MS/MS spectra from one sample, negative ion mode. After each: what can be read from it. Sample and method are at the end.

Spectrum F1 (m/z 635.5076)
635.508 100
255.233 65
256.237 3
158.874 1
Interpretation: Not annotated. Retention time: 2.9 min. CE 25.

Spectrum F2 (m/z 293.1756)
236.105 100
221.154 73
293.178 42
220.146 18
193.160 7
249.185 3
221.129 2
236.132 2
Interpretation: The ion is C17H25O4-. Retention time: 3.0 min. CE 25.
Peaks: m/z 193.160 C13H21O-; m/z 220.146 C14H20O2-•; m/z 221.154 C14H21O2-; m/z 236.105 C13H16O4-•; m/z 293.178 precursor

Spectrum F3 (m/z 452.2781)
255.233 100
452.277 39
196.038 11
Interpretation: Level 3: LPE 16:0 | C21H44NO7P | [M-H]-. Retention time: 2.8 min. CE 25.
Peaks: m/z 196.038 C5H11NO5P-; m/z 255.233 C16H31O2-; m/z 452.277 precursor

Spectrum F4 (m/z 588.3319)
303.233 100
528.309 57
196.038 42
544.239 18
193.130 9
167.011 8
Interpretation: Lipid: LPC 20:4 (C28H50NO7P, [M+HCOO]-). Double-bond position and branching are not determined. Retention time: 3.0 min. CE 25.
Peaks: m/z 167.011 C4H8O5P-; m/z 196.038 C5H11NO5P-; m/z 303.233 C20H31O2-; m/z 528.309 C27H47NO7P-

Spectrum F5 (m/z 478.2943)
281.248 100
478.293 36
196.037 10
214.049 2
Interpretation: lysophosphatidylethanolamine; LPE 18:1; C23H46NO7P; [M-H]-. The chain is known only by its carbons and double bonds. Retention time: 2.9 min. CE 25.
Peaks: m/z 196.037 C5H11NO5P-; m/z 281.248 C18H33O2-; m/z 478.293 precursor

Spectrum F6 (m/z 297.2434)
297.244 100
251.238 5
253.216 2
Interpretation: The ion is C18H33O3-. Class: Fatty Acyls. Possibly formed in the source. Retention time: 2.8 min. CE 25.
Peaks: m/z 251.238 C17H31O-; m/z 297.244 precursor

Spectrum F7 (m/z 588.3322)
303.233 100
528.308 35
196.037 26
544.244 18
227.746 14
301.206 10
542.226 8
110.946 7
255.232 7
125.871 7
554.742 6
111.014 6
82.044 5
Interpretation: Level 3: LPC 20:4 | C28H50NO7P | [M+HCOO]-. Retention time: 2.8 min. CE 25.
Peaks: m/z 196.037 C5H11NO5P-; m/z 255.232 C16H31O2-; m/z 303.233 C20H31O2-; m/z 528.308 C27H47NO7P-

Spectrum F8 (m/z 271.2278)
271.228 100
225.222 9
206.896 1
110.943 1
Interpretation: The ion is C16H31O3-. Class: Fatty Acyls. Retention time: 2.9 min. CE 25.
Peaks: m/z 225.222 C15H29O-; m/z 271.228 precursor

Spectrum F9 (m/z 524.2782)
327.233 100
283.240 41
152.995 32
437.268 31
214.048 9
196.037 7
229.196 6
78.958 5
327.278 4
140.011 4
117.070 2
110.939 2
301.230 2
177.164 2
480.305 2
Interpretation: LPE 22:6, C27H44NO7P, [M-H]-; lysophosphatidylethanolamine by its class-specific fragments. Retention time: 2.8 min. CE 25.
Peaks: m/z 78.958 O3P-; m/z 152.995 C3H6O5P-; m/z 196.037 C5H11NO5P-; m/z 214.048 C5H13NO6P-; m/z 229.196 C17H25-; m/z 327.233 C22H31O2-

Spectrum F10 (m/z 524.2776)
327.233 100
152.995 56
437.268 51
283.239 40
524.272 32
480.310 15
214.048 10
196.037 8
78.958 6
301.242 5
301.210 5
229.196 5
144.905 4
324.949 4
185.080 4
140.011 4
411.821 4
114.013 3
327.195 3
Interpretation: Level 3: LPE 22:6 | C27H44NO7P | [M-H]-. Retention time: 2.9 min. CE 25.
Peaks: m/z 152.995 C3H6O5P-; m/z 214.048 C5H13NO6P-; m/z 229.196 C17H25-; m/z 327.233 C22H31O2-; m/z 524.272 precursor

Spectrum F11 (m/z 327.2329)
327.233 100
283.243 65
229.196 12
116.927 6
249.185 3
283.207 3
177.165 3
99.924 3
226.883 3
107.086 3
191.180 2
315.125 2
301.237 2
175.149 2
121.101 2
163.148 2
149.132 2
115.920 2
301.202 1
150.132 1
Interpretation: [M-H]- of FA 22:6, C22H32O2. Retention time: 3.0 min. CE 25.
Peaks: m/z 177.165 C13H21-; m/z 229.196 C17H25-; m/z 249.185 C16H25O2-; m/z 283.207 C20H27O-; m/z 283.243 C21H31-; m/z 327.233 precursor

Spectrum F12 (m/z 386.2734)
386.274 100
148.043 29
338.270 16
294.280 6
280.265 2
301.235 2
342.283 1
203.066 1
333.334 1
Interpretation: [M-H]- of C21H41NO3S: Met-C16:0, CCCCCCCCCCCCCCCC(=O)NC(CCSC)C(=O)O, or an isomer much like it. Class: Carboxylic acids and derivatives. Retention time: 3.0 min. CE 25.
Peaks: m/z 148.043 C5H10NO2S-; m/z 280.265 C18H34NO-; m/z 294.280 C19H36NO-; m/z 338.270 C20H36NO3-; m/z 342.283 C20H40NOS-; m/z 386.274 precursor
Chance of each structure for C21H41NO3S [M-H]-: Met-C16:0, CCCCCCCCCCCCCCCC(=O)NC(CCSC)C(=O)O, p=94%; not listed, p=6%

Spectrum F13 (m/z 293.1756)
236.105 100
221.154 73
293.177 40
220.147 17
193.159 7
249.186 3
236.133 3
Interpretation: The ion is C17H25O4-. Retention time: 2.9 min. CE 25.
Peaks: m/z 193.159 C13H21O-; m/z 220.147 C14H20O2-•; m/z 221.154 C14H21O2-; m/z 236.105 C13H16O4-•; m/z 293.177 precursor

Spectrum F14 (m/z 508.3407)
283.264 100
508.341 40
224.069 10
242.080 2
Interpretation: C25H51NO7P-; most likely C25H52NO7P as [M-H]-. No structure assigned. Class: Glycerophospholipids. Retention time: 2.9 min. CE 25.
Peaks: m/z 224.069 C7H15NO5P-; m/z 283.264 C18H35O2-; m/z 508.341 precursor
Chance of each structure for C25H52NO7P [M-H]-: CCCCCCCCCCCCCCCCCC(=O)OCC(O)COP(=O)(O)OCCN(C)C, p=47%; not listed, p=53%

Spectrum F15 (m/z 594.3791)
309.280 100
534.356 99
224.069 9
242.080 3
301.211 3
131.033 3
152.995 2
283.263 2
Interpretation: lysophosphatidylcholine; LPC 20:1; C28H56NO7P; [M+HCOO]-. Double-bond position and branching are not determined. Retention time: 2.8 min. CE 25.
Peaks: m/z 224.069 C7H15NO5P-; m/z 309.280 C20H37O2-; m/z 534.356 C27H53NO7P-

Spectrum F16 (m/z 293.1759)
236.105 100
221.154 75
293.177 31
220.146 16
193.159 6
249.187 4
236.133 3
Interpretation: The ion is C17H25O4-. Retention time: 2.8 min. CE 25.
Peaks: m/z 193.159 C13H21O-; m/z 220.146 C14H20O2-•; m/z 221.154 C14H21O2-; m/z 236.105 C13H16O4-•; m/z 293.177 precursor

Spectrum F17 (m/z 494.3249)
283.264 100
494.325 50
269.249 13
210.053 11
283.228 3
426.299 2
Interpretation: C24H49NO7P-; most likely C24H50NO7P as [M-H]-. No structure assigned. Class: Glycerophospholipids. Retention time: 2.9 min. CE 25.
Peaks: m/z 210.053 C6H13NO5P-; m/z 269.249 C17H33O2-; m/z 283.264 C18H35O2-; m/z 494.325 precursor
Chance of each structure for C24H50NO7P [M-H]-: CCCCCCCCCCCCCCCCCC(=O)OCC(O)COP(=O)(O)OCCNC, p=50%; CCCCCCCCCCCCCCCCCC(=O)OCC(COP(=O)(O)OCCN)OC, p=6%; not listed, p=44%

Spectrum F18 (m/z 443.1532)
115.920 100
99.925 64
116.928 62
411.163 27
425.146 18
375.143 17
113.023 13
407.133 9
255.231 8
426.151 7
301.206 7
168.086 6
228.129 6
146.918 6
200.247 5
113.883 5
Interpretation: No annotation. Retention time: 2.8 min. CE 25.

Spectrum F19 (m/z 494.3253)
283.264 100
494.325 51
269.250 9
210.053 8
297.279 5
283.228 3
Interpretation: The ion is C24H49NO7P-. Class: Glycerophospholipids. Retention time: 3.0 min. CE 25.
Peaks: m/z 210.053 C6H13NO5P-; m/z 283.264 C18H35O2-; m/z 297.279 C19H37O2-; m/z 494.325 precursor

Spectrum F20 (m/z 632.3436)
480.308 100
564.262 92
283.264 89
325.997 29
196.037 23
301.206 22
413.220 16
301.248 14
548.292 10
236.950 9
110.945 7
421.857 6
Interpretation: Not annotated. Retention time: 3.0 min. CE 25.

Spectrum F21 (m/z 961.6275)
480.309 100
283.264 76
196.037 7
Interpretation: The ion is C46H95N2O14P2-. Class: Glycerophospholipids. Retention time: 3.0 min. CE 25.
Peaks: m/z 196.037 C5H11NO5P-; m/z 283.264 C18H35O2-; m/z 480.309 C23H47NO7P-

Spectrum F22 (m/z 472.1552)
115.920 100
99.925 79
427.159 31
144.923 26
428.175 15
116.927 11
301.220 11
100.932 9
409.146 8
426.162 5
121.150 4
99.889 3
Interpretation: No annotation. Retention time: 2.8 min. CE 25.

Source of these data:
Sample origin: Mus musculus
MS platform: Thermo Q Exactive Plus Orbitrap
Method: negative mode, reversed phase C18
Material: liver
Treatment: 24 h fasting then N-acetylcysteine
Time: 3 h NAC
Genotype: wild type
Sample: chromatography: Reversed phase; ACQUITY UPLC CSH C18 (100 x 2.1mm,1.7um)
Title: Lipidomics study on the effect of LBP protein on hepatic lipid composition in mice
